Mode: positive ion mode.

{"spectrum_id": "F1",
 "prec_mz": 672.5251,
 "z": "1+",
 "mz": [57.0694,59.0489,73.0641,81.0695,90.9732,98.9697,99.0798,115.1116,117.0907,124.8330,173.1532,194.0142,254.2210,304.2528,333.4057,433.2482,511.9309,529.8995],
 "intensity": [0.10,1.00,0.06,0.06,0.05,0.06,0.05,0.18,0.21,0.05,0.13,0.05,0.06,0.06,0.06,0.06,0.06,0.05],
 "label": ["C4H9+","C3H7O+","C4H9O+","C6H9+","","","C6H11O+","C7H15O+","C6H13O2+","","C10H21O2+","","","","","","",""]}
Assignment: Likely formula C34H70O11 ([M+NH4]+, ion C34H74NO11+). Eluted at 20.1 min.
Possible structures for C34H70O11 [M+NH4]+ (probability): CCCCOC(C)COC(C)COC(C)COC(C)COC(C)COC(C)COC(C)COC(C)COC(C)COC(C)CO, p=0.20 | CCCCOCC(C)OCC(C)OCC(C)OCC(C)OCC(C)OCC(C)OCC(C)OCC(C)OCC(C)OCC(C)O (in silico), p=0.18 | not listed, p=0.62

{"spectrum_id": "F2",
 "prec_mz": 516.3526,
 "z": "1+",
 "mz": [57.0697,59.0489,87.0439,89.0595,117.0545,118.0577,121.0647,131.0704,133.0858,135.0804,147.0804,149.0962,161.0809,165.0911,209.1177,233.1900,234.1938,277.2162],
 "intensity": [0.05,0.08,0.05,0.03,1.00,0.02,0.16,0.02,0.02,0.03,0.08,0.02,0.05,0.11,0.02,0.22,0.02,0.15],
 "label": ["C4H9+","C3H7O+","C4H7O2+","","C5H9O3+","","C8H9O+","","","","C10H11O+","","C7H13O4+","C10H13O2+","","C16H25O+","","C18H29O2+"]}
Assignment: Likely formula C27H46O8 ([M+NH4]+, ion C27H50NO8+). Eluted at 19.7 min.
Possible structures for C27H46O8 [M+NH4]+ (probability): COC(=O)COCCOCCOCCOCCOCCOc1ccc(C(C)(C)CC(C)(C)C)cc1 (in silico), p=0.23 | not listed, p=0.77

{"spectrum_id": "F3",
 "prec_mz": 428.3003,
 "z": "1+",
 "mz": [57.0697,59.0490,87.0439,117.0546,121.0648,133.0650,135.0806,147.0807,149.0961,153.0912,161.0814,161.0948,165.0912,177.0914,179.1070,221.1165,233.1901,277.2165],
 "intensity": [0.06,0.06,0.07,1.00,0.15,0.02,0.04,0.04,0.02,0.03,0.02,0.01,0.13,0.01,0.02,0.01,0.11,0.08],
 "label": ["C4H9+","C3H7O+","C4H7O2+","C5H9O3+","C8H9O+","","C9H11O+","C10H11O+","","","","","C10H13O2+","","","","C16H25O+","C18H29O2+"]}
Assignment: Likely formula C23H38O6 ([M+NH4]+, ion C23H42NO6+). Eluted at 19.9 min.
Possible structures for C23H38O6 [M+NH4]+ (probability): COC(=O)COCCOCCOCCOc1ccc(C(C)(C)CC(C)(C)C)cc1 (in silico), p=0.20 | CCCCCCCCc1ccc(OCCOCCOCCOCC(=O)OC)cc1, p=0.04 | not listed, p=0.76

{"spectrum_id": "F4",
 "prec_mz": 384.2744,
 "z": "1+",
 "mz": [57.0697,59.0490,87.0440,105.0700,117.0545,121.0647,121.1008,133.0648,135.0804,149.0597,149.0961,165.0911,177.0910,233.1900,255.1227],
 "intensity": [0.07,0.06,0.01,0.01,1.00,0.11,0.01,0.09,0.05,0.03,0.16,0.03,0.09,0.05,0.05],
 "label": ["C4H9+","C3H7O+","","","C5H9O3+","C8H9O+","","C9H9O+","C9H11O+","","C10H13O+","","C11H13O2+","C16H25O+","C13H19O5+"]}
Assignment: Likely formula C21H34O5 ([M+NH4]+, ion C21H38NO5+). Eluted at 19.9 min.
Possible structures for C21H34O5 [M+NH4]+ (probability): COC(=O)COCCOCCOc1ccc(C(C)(C)CC(C)(C)C)cc1 (in silico), p=0.17 | not listed, p=0.83

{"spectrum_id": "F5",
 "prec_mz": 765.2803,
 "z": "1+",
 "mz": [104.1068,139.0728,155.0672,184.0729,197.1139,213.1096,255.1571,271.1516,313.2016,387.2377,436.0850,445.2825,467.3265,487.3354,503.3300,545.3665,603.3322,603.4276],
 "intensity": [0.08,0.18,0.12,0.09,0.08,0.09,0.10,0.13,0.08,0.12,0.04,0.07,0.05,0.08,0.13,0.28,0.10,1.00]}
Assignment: No confident match or formula. Eluted at 19.9 min.

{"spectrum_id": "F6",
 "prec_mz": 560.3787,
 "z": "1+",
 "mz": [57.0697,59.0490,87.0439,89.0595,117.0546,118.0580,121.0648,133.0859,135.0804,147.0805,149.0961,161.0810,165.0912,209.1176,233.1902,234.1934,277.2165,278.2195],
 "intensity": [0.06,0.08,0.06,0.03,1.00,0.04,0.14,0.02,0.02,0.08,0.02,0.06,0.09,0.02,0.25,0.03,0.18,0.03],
 "label": ["C4H9+","C3H7O+","C4H7O2+","","C5H9O3+","","C8H9O+","","","C10H11O+","","C7H13O4+","C10H13O2+","","C16H25O+","","C18H29O2+",""]}
Assignment: Likely formula C29H50O9 ([M+NH4]+, ion C29H54NO9+). Class: Benzene and substituted derivatives. Eluted at 19.7 min.
Possible structures for C29H50O9 [M+NH4]+ (probability): COC(=O)COCCOCCOCCOCCOCCOCCOc1ccc(C(C)(C)CC(C)(C)C)cc1 (in silico), p=0.22 | CCCCCCCCc1ccc(OCCOCCOCCOCCOCCOCCOCC(=O)OC)cc1, p=0.04 | not listed, p=0.74

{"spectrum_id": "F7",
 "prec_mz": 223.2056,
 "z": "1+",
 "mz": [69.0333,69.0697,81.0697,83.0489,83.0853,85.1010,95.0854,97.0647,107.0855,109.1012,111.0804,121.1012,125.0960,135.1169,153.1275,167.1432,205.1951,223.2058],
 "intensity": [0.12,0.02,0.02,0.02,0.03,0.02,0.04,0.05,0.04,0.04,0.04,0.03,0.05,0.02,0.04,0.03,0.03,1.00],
 "label": ["C4H5O+","C5H9+","C6H9+","C5H7O+","C6H11+","C6H13+","C7H11+","C6H9O+","C8H11+","C8H13+","C7H11O+","C9H13+","C8H13O+ loss of C7H14","C10H15+ loss of C5H12O","C10H17O+ loss of C5H10","C11H19O+ loss of C4H8","C15H25+ loss of H2O","C15H27O+ (precursor)"]}
Assignment: Likely formula C15H26O ([M+H]+, ion C15H27O+). Eluted at 19.8 min.
Possible structures for C15H26O [M+H]+ (probability): 3-heptyl-5,5-dimethylcyclohex-2-en-1-one, CCCCCCCC1=CC(=O)CC(C)(C)C1, p=0.43 | not listed, p=0.57

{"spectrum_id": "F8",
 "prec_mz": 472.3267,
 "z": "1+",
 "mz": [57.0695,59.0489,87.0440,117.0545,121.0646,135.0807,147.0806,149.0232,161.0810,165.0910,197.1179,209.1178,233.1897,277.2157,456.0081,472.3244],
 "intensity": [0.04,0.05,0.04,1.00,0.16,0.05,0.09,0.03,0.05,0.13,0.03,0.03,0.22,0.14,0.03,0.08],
 "label": ["C4H9+","C3H7O+","C4H7O2+","C5H9O3+","C8H9O+","C9H11O+","C10H11O+","","C7H13O4+","C10H13O2+","","","C16H25O+","C18H29O2+","","C25H46NO7+ (precursor)"]}
Assignment: Likely formula C25H42O7 ([M+NH4]+, ion C25H46NO7+). Eluted at 19.8 min.
Possible structures for C25H42O7 [M+NH4]+ (probability): COC(=O)COCCOCCOCCOCCOc1ccc(C(C)(C)CC(C)(C)C)cc1 (in silico), p=0.21 | CCCCCCCCc1ccc(OCCOCCOCCOCCOCC(=O)OC)cc1, p=0.04 | not listed, p=0.75

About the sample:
Source given for the study: environmental samples
Acquired on: Q Exactive
Preparation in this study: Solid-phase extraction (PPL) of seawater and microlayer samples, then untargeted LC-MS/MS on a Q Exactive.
Extract: solid-phase extraction (PPL)
Material: total organic matter
Setting: seaspray mesocosm
Data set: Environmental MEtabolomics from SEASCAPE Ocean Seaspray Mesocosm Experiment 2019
